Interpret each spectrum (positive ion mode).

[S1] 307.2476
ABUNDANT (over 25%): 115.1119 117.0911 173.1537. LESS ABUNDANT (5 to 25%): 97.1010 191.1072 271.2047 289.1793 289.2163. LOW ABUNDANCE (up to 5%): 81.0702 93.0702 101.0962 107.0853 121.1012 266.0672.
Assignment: Likely formula C16H34O5 ([M+H]+, ion C16H35O5+). Likely class: Organooxygen compounds. Estimated probability 0.97. Retention 267 s.
Peaks:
81.0702 C6H9+
97.1010 C7H13+
107.0853 C8H11+
115.1119 C7H15O+
117.0911 C6H13O2+
173.1537 C10H21O2+

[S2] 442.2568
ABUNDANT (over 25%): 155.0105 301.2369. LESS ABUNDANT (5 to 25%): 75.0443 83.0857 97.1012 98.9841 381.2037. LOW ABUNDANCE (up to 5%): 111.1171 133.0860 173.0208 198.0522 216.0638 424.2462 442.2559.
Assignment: Ion formula C19H41NO8P+; adduct and structure open. Likely class: Glycerophospholipids. Estimated probability 1.00. Retention 265 s.
Peaks:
75.0443 C3H7O2+
83.0857 C6H11+
97.1012 C7H13+
98.9841 H4O4P+
111.1171 C8H15+
155.0105 C3H8O5P+
301.2369 C17H33O4+
381.2037 C17H34O7P+ (loss of C2H7NO)
424.2462 C19H39NO7P+ (loss of H2O)
442.2559 precursor

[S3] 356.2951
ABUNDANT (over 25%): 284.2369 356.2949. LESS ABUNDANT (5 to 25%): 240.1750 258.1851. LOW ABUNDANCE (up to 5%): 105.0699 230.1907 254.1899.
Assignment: Ion formula C24H38NO+; adduct and structure open. Estimated probability 0.97. Retention 265 s.
Peaks:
240.1750 C17H22N+
258.1851 C17H24NO+ (loss of C7H14)
284.2369 C20H30N+ (loss of C4H8O)
356.2949 precursor

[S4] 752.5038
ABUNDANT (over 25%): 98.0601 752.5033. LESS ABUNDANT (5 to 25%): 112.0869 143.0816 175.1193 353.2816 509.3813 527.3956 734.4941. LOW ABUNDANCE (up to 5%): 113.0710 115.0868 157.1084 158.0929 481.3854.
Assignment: Formula only (level 4): C42H63F2N7O3, [M+H]+. Retention 267 s.
Peaks:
98.0601 C5H8NO+
112.0869 C5H10N3+
113.0710 C5H9N2O+
115.0868 C5H11N2O+
143.0816 C6H11N2O2+
157.1084 C6H13N4O+
158.0929 C6H12N3O2+
175.1193 C6H15N4O2+
527.3956 C31H51N4O3+
734.4941 C42H62F2N7O2+ (loss of H2O)
752.5033 precursor

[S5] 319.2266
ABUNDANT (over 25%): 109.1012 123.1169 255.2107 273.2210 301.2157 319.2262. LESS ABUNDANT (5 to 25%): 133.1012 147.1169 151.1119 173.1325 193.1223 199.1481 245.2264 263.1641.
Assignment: Ion formula C20H31O3+; adduct and structure open. Likely class: Prenol lipids. Estimated probability 1.00. Retention 265 s.
Peaks:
109.1012 C8H13+
123.1169 C9H15+
133.1012 C10H13+
147.1169 C11H15+
151.1119 C10H15O+
173.1325 C13H17+
193.1223 C12H17O2+
199.1481 C15H19+
245.2264 C18H29+ (loss of C2H2O3)
255.2107 C19H27+ (loss of CH2O2 + H2O)
263.1641 C16H23O3+ (loss of C4H8)
273.2210 C19H29O+ (loss of CH2O2)
301.2157 C20H29O2+ (loss of H2O)
319.2262 precursor

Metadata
Species: Amycolatopsis
Instrument: Q-Exactive
Preparation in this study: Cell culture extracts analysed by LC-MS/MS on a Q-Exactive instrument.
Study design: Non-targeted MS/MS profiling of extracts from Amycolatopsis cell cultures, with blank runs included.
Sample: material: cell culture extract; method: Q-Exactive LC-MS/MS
Dataset: Amycolatopsis Extracts
